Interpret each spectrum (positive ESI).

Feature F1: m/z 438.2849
strong (>30%): 85.0285 [C4H5O2+] 123.0440 [C7H7O2+] 277.1793 [C17H25O3+] 438.2854 [precursor]
medium (5-30%): 60.0812 [C3H10N+] 144.1019 [C7H14NO2+] 163.0754 [C10H11O2+] 278.1829 379.2116 [C21H31O6+ (C3H9N lost)]
weak (<5%): 249.1849 [C16H25O2+]
[M+H]+ of CAR 17:4;O2, C24H39NO6 (rule-based lipid annotation). tR 3.6 min.

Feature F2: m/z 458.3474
strong (>30%): 85.0285 [C4H5O2+] 458.3476 [precursor]
medium (5-30%): 60.0812 [C3H10N+] 67.0546 [C5H7+] 69.0702 [C5H9+] 81.0700 [C6H9+] 93.0699 [C7H9+] 95.0855 [C7H11+] 109.1012 [C8H13+] 144.1019 [C7H14NO2+]
CAR 18:1;O2, C25H47NO6, [M+H]+; acylcarnitine by its class-specific fragments. tR 3.9 min.

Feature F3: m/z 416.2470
strong (>30%): 70.0654 [C4H8N+] 277.2157 [C18H29O2+]
medium (5-30%): 81.0701 [C6H9+] 93.0699 [C7H9+] 95.0855 [C7H11+] 107.0855 [C8H11+] 121.1011 [C9H13+] 135.1167 [C10H15+] 149.1327 [C11H17+] 278.2187
Ion C21H38NO5S+, likely [M+H]+ of C21H37NO5S; structure open. tR 3.5 min.

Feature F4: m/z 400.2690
strong (>30%): 60.0812 [C3H10N+] 85.0285 [C4H5O2+] 221.1536 [C14H21O2+] 400.2692 [precursor]
medium (5-30%): 93.0698 [C7H9+] 119.0854 [C9H11+] 137.0960 [C9H13O+] 175.1480 [C13H19+] 185.1323 [C14H17+] 203.1430 [C14H19O+]
Level 3: CAR 14:2;O2 | C21H37NO6 | [M+H]+. tR 3.6 min.

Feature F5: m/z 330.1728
strong (>30%): 141.1273 [C9H17O+] 208.1696 [C13H22NO+] 209.1534 [C13H21O2+] 225.1309 [C13H21OS+] 330.1729 [precursor]
medium (5-30%): 57.0704 [C4H9+] 71.0858 [C5H11+] 81.0700 [C6H9+] 88.0394 [C3H6NO2+] 226.1803 [C13H24NO2+]
The ion is C16H28NO4S+. tR 3.9 min.

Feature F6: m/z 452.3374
strong (>30%): 81.0701 [C6H9+] 93.0698 [C7H9+] 95.0857 [C7H11+] 105.0703 [C8H9+] 107.0855 [C8H11+] 109.1014 [C8H13+] 119.0854 [C9H11+] 133.1012 [C10H13+] 353.2477 [C24H33O2+ (C2H13NO3 lost)] 389.2682 [C24H37O4+ (C2H9NO lost)]
The ion is C26H46NO5+. tR 4.0 min.

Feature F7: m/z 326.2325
strong (>30%): 86.0965 [C5H12N+] 132.1019 [C6H14NO2+]
medium (5-30%): 81.0700 [C6H9+] 93.0698 [C7H9+] 95.0855 [C7H11+] 133.1008 [C10H13+] 135.1167 [C10H15+] 149.1324 [C11H17+] 177.1273 [C12H17O+] 307.0704
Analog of JA-L-Ile (CCC=CCC1C(=O)CCC1CC(=O)NC(C(=O)O)C(C)CC); mass difference +2.0157, +H2. Ion C18H32NO4+, neutral C18H31NO4. The link is tentative. tR 3.9 min.

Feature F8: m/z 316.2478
strong (>30%): 85.0285 [C4H5O2+] 316.2479 [precursor]
medium (5-30%): 60.0812 [C3H10N+] 257.1745 [C14H25O4+ (C3H9N lost)]
weak (<5%): 81.0700 [C6H9+] 86.0318 95.0856 [C7H11+] 155.1431 [C10H19O+] 253.1947 299.2000
[M+H]+ of CAR 10:0, C17H33NO4; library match, given at the level the spectrum supports. The spectrum gives chain length, not branching or attachment site. tR 4.0 min.

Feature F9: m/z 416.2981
strong (>30%): 85.0285 [C4H5O2+] 416.3002 [precursor]
medium (5-30%): 60.0812 [C3H10N+] 81.0700 [C6H9+] 95.0855 [C7H11+] 109.1012 [C8H13+] 121.1011 [C9H13+] 135.1170 [C10H15+] 216.1052 273.2054 [C15H29O4+]
Lipid: CAR 15:1;O2 (C22H41NO6, [M+H]+). The places of the oxygens and of any double bond are not determined. tR 4.0 min.

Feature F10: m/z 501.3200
strong (>30%): 81.0700 [C6H9+] 95.0856 [C7H11+] 107.0855 [C8H11+] 119.0855 [C9H11+] 135.1170 [C10H15+] 145.1011 [C11H13+] 159.1170 [C12H15+] 161.1329 [C12H17+] 173.1323 [C13H17+] 187.1481 [C14H19+]
The ion is C30H45O6+. tR 3.9 min.

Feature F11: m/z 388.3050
strong (>30%): 85.0285 [C4H5O2+] 388.3057 [precursor]
medium (5-30%): 60.0812 [C3H10N+] 191.1793 [C14H23+] 209.1900 [C14H25O+] 311.2209 [C18H31O4+ (C3H11NO lost)] 353.2477
weak (<5%): 95.0855 [C7H11+] 135.1168 [C10H15+] 371.2591
Lipid: CAR 14:0;O (C21H41NO5, [M+H]+). tR 4.1 min.

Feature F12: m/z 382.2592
strong (>30%): 85.0285 [C4H5O2+] 232.1179 [C10H18NO5+] 382.2589 [precursor]
medium (5-30%): 60.0812 [C3H10N+] 81.0700 [C6H9+] 95.0855 [C7H11+] 119.0855 [C9H11+] 135.1167 [C10H15+] 161.1325 [C12H17+] 233.1212
[M+H]+ of CAR 14:3;O, C21H35NO5 (rule-based lipid annotation). tR 4.0 min.

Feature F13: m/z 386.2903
strong (>30%): 85.0285 [C4H5O2+] 386.2901 [precursor]
medium (5-30%): 60.0812 [C3H10N+] 69.0702 [C5H9+] 81.0700 [C6H9+] 95.0855 [C7H11+] 109.1012 [C8H13+] 189.1637 [C14H21+] 351.2320 369.2424
[M+H]+ of CAR 14:1;O, C21H39NO5 (rule-based lipid annotation). tR 4.0 min.

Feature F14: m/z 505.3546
strong (>30%): 81.0700 [C6H9+] 95.0855 [C7H11+] 107.0855 [C8H11+] 109.1012 [C8H13+] 145.1012 [C11H13+] 159.1168 [C12H15+] 161.1326 [C12H17+] 173.1325 [C13H17+] 187.1480 [C14H19+] 201.1638 [C15H21+]
Ion C30H49O6+, likely [M+H]+ of C30H48O6; structure open. tR 4.1 min.
Structure candidates for C30H48O6 [M+H]+, most likely first: Myrianthic acid, CC1CCC2(C(=O)O)CCC3(C)C(=CCC4C5(C)CC(O)C(O)C(C)(CO)C5CCC43C)C2C1(C)O 0.07; CC1(C)CCC23C(=O)OC4(CCC5C6(C)CC(O)C(O)C(C)(CO)C6CCC5(C)C4(C)CC2O)C3C1 0.05; not listed 0.88

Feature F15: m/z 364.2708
strong (>30%): 275.2001 [C18H27O2+ (H11NO4 lost)] 293.2106 [C18H29O3+ (H9NO3 lost)]
medium (5-30%): 81.0701 [C6H9+] 95.0857 [C7H11+] 109.1012 [C8H13+] 121.1010 [C9H13+] 257.1908 276.2029 294.2137 311.2214 [C18H31O4+ (2 H2O + NH3 lost)]
Ion C18H38NO6+, likely [M+NH4]+ of C18H34O6; structure open. tR 3.7 min.
Structure candidates for C18H34O6 [M+NH4]+, most likely first: Phloionic acid, O=C(O)CCCCCCCC(O)C(O)CCCCCCCC(=O)O 0.30; not listed 0.70

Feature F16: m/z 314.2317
strong (>30%): 85.0285 [C4H5O2+] 314.2319 [precursor]
medium (5-30%): 60.0812 [C3H10N+] 81.0700 [C6H9+] 95.0855 [C7H11+] 109.1012 [C8H13+] 135.1168 [C10H15+] 255.1589 [C14H23O4+ (C3H9N lost)] 279.2314
weak (<5%): 86.0318
Level 3: CAR 10:1 | C17H31NO4 | [M+H]+. tR 3.7 min.

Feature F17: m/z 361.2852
strong (>30%): 72.0811 [C4H10N+] 81.0701 [C6H9+] 85.0285 [C4H5O2+] 344.2586 [C22H34NO2+ (NH3 lost)] 361.2849 [precursor]
medium (5-30%): 67.0546 [C5H7+] 147.0806 [C10H11O+] 175.0751 [C11H11O2+] 245.1895 [C17H25O+] 273.1844 [C18H25O2+ (C4H12N2 lost)]
Best ion formula, uncertain: C22H37N2O2+. tR 4.0 min.

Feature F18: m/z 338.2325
strong (>30%): 85.0285 [C4H5O2+] 135.1167 [C10H15+] 167.1067 [C10H15O2+] 338.2321 [precursor]
medium (5-30%): 60.0812 [C3H10N+] 79.0544 [C6H7+] 81.0700 [C6H9+] 93.0699 [C7H9+] 95.0855 [C7H11+] 107.0854 [C8H11+]
The ion is C19H32NO4+. tR 3.8 min.

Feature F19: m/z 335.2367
strong (>30%): 209.1325 [C16H17+] 227.1432 [C16H19O+] 317.2262 [C24H29+ (H2O lost)] 335.2368 [precursor]
medium (5-30%): 95.0855 [C7H11+] 210.1358 228.1467 235.1481 [C18H19+] 253.1584 [C18H21O+ (C6H10 lost)] 318.2302
Best ion formula, uncertain: C24H31O+. May be an in-source fragment. tR 4.0 min.

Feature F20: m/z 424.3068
strong (>30%): 353.2477 [C24H33O2+ (H9NO3 lost)] 371.2582 [C24H35O3+ (2 H2O + NH3 lost)]
medium (5-30%): 81.0700 [C6H9+] 95.0855 [C7H11+] 157.1013 [C12H13+] 159.1168 [C12H15+] 317.2258 335.2367 [C24H31O+ (H11NO4 lost)] 354.2513 372.2614
The ion is C24H42NO5+. tR 3.6 min.

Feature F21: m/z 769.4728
strong (>30%): 85.0285 [C4H5O2+] 95.0855 [C7H11+] 97.0284 [C5H5O2+] 149.1325 [C11H17+] 175.1481 [C13H19+] 189.1634 [C14H21+] 207.1741 [C14H23O+] 421.3460 439.3567 [C30H47O2+] 457.3673 [C30H49O3+]
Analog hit: Cauloside C | CC1(C)CCC2(C(=O)O)CCC3(C)C(=CCC4C5(C)CCC(OC6OCC(O)C(O)C6OC6OC(CO)C(O)C(O)C6O)C(C)(CO)C5CCC43C)C2C1 | [M+H]+ | delta +2.0157 | +H2. Formula C41H68O13, [M+H]+. The scaffold is a hypothesis. tR 4.1 min.

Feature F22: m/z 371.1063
strong (>30%): 228.0479 [C13H10NOS+]
medium (5-30%): 70.0655 [C4H8N+] 116.0706 [C5H10NO2+] 229.0511 256.0426 [C14H10NO2S+] 274.0529 [C14H12NO3S+ (C5H7NO lost)] 371.1060 [precursor]
weak (<5%): 275.0559 353.2476
The ion is C19H19N2O4S+. Likely class: Carboxylic acids and derivatives. tR 3.9 min.

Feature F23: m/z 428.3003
strong (>30%): 60.0812 [C3H10N+] 85.0285 [C4H5O2+] 428.3005 [precursor]
medium (5-30%): 121.1011 [C9H13+] 133.1010 [C10H13+] 135.1167 [C10H15+] 137.0960 [C9H13O+] 144.1018 [C7H14NO2+] 249.1846 [C16H25O2+] 356.2664
acylcarnitine; CAR 16:2;O2; C23H41NO6; [M+H]+. tR 4.0 min.

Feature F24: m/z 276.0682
strong (>30%): 200.0289 [C12H8OS+•] 217.0319 [C12H9O2S+ (C2H5NO lost)] 231.0474 [C13H11O2S+ (CH3NO lost)] 244.0425 [C13H10NO2S+ (CH4O lost)] 259.0418 [C14H11O3S+ (NH3 lost)] 276.0682 [precursor]
medium (5-30%): 202.0318 216.0241 [C12H8O2S+•] 216.0477 [C12H10NOS+ (C2H4O2 lost)] 218.0380
The ion is C14H14NO3S+. tR 3.6 min.

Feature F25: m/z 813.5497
strong (>30%): 335.2366 [C24H31O+] 353.2476 [C24H33O2+] 371.2580 [C24H35O3+] 389.2687 [C24H37O4+]
medium (5-30%): 243.1378 [C16H19O2+] 271.1688 [C18H23O2+] 307.2412 [C23H31+] 354.2509 372.2614 407.2794 [C24H39O5+]
The ion is C48H77O10+. tR 4.0 min.

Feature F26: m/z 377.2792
strong (>30%): 72.0811 [C4H10N+] 342.2429 [C22H32NO2+ (H2O + NH3 lost)] 359.2692 [C22H35N2O2+ (H2O lost)] 377.2791 [precursor]
medium (5-30%): 93.0700 [C7H9+] 107.0855 [C8H11+] 121.1011 [C9H13+] 243.1745 [C17H23O+] 271.1691 360.2730
Ion C22H37N2O3+, likely [M+H]+ of C22H36N2O3; structure open. tR 3.7 min.

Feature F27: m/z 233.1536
strong (>30%): 233.1537 [precursor]
medium (5-30%): 204.1019 215.1432 [C15H19O+ (H2O lost)]
weak (<5%): 84.9597 91.0543 [C7H7+] 130.0247 145.1009 [C11H13+ (C4H8O2 lost)] 205.1061 210.9504 216.1466
The ion is C15H21O2+. tR 3.9 min.

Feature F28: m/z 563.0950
strong (>30%): 293.0414 [C15H10NaO5+]
medium (5-30%): 116.0704 140.0681 177.0547 [C10H9O3+] 294.0443
weak (<5%): 70.0653 81.0700 84.0807 145.0284 178.0576
The ion is C30H20NaO10+. tR 3.6 min.

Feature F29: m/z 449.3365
strong (>30%): 142.1227 [C8H16NO+] 431.3267 [C26H43N2O3+ (H2O lost)] 449.3378 [precursor]
medium (5-30%): 67.0545 [C5H7+] 72.0810 [C4H10N+] 81.0700 [C6H9+] 95.0855 [C7H11+] 109.1011 [C8H13+] 344.2584 [C22H34NO2+] 432.3299
Best ion formula, uncertain: C26H45N2O4+. tR 4.1 min.

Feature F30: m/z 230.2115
strong (>30%): 69.0702 [C5H9+] 81.0700 [C6H9+] 83.0857 [C6H11+] 95.0855 [C7H11+] 97.1012 [C7H13+] 121.1011 [C9H13+] 135.1168 [C10H15+ (C3H13NO2 lost)] 177.1638 [C13H21+ (2 H2O + NH3 lost)] 195.1743 [C13H23O+ (H2O + NH3 lost)]
medium (5-30%): 212.2009 [C13H26NO+ (H2O lost)]
The ion is C13H28NO2+. Likely class: Fatty Acyls. tR 3.8 min.

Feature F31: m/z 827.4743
strong (>30%): 85.0285 [C4H5O2+] 95.0855 [C7H11+] 97.0285 [C5H5O2+] 109.0284 [C6H5O2+] 127.0389 [C6H7O3+] 145.0495 [C6H9O4+] 189.1639 [C14H21+] 205.0708 [C8H13O6+] 207.1743 [C14H23O+] 437.3415 [C30H45O2+]
Ion C43H71O15+, likely [M+H]+ of C43H70O15; structure open. Likely class: Prenol lipids. tR 3.8 min.

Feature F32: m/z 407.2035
strong (>30%): 84.0809 [C5H10N+] 123.0803 [C8H11O+] 171.0838 [C9H15OS+] 219.0872 [C10H19OS2+] 254.1570 [C14H24NOS+]
medium (5-30%): 95.0855 [C7H11+] 129.1021 [C6H13N2O+] 189.1233 [C8H17N2O3+] 353.2473 359.1998 [C17H31N2O4S+ (CH4S lost)]
Ion C18H35N2O4S2+, likely [M+H]+ of C18H34N2O4S2; structure open. tR 3.6 min.
Structure candidates for C18H34N2O4S2 [M+H]+, most likely first: CSCCC(CCCCC(=O)NCCCCC(NC(C)=O)C(=O)O)SC (in silico) 0.12; not listed 0.88

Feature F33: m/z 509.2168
strong (>30%): 411.2505 [C24H36NaO4+ (H2O4S lost)] 429.2610 [C24H38NaO5+ (SO3 lost)]
medium (5-30%): 184.0732 412.2539 430.2650
weak (<5%): 81.0699 84.0808 86.0964 95.0856 107.0855
Ion C24H38NaO8S+, likely [M+Na]+ of C24H38O8S; structure open. tR 3.6 min.
Structure candidates for C24H38O8S [M+Na]+, most likely first: CC(CCC(=O)O)C1CCC2C3C(O)CC4CC(OS(=O)(=O)O)CCC4(C)C3CC(=O)C12C (in silico) 0.13; CC(CCC(=O)O)C1CCC2C3C(OS(=O)(=O)O)CC4CC(=O)CCC4(C)C3CC(O)C12C 0.13; CC(CCC(=O)O)C1CCC2C3C(=O)CC4CC(O)CCC4(C)C3CC(OS(=O)(=O)O)C12C (in silico) 0.03; not listed 0.71

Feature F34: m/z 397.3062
strong (>30%): 70.0654 [C4H8N+] 87.0918 [C4H11N2+] 361.2842 [C22H37N2O2+ (2 H2O lost)] 379.2961 [C22H39N2O3+ (H2O lost)] 397.3038 [precursor]
medium (5-30%): 69.0701 [C5H9+] 81.0700 [C6H9+] 239.0916 332.2593 [C21H34NO2+ (CH7NO2 lost)] 380.2993
Best ion formula, uncertain: C22H41N2O4+. tR 4.1 min.

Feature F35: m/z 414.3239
strong (>30%): 85.0285 [C4H5O2+] 414.3242 [precursor]
medium (5-30%): 60.0812 [C3H10N+] 69.0702 [C5H9+]
weak (<5%): 81.0700 [C6H9+] 83.0856 86.0318 95.0855 [C7H11+] 144.1019 [C7H14NO2+] 221.1537
Ion C23H44NO5+, likely [M+H]+ of C23H43NO5; structure open. tR 4.1 min.

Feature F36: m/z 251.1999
strong (>30%): 67.0546 [C5H7+] 81.0701 [C6H9+] 95.0855 [C7H11+] 104.1070 109.1011 [C8H13+] 121.1012 [C9H13+] 123.1165 [C9H15+] 233.1888 [C16H25O+ (H2O lost)] 251.2028 [precursor]
medium (5-30%): 93.0697 [C7H9+]
The ion is C16H27O2+. tR 4.1 min.

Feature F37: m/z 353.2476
strong (>30%): 235.1480 [C18H19+] 245.1535 [C16H21O2+] 253.1584 [C18H21O+] 271.1688 [C18H23O2+ (C6H10 lost)] 297.1841 [C20H25O2+ (C4H8 lost)] 317.2260 [C24H29+ (2 H2O lost)] 335.2364 [C24H31O+ (H2O lost)] 353.2480 [precursor]
medium (5-30%): 143.0855 [C11H11+] 225.1637 [C17H21+]
The ion is C24H33O2+. May be an in-source fragment. tR 4.0 min.

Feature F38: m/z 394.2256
strong (>30%): 67.0546 [C5H7+] 81.0701 [C6H9+] 93.0699 [C7H9+] 95.0856 [C7H11+] 109.1012 [C8H13+] 121.1012 [C9H13+] 135.1168 [C10H15+] 277.2157 279.2316 359.1887 [C18H31O5S+ (H2O + NH3 lost)]
Ion C18H36NO6S+, likely [M+NH4]+ of C18H32O6S; structure open. tR 3.9 min.

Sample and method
Organism: Mus musculus
Acquired on: Q Exactive
Study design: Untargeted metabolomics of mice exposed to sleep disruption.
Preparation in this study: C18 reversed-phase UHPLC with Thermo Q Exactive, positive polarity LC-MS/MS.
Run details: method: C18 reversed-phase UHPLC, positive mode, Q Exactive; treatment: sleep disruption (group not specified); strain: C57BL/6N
Title: ONR MouseStudy
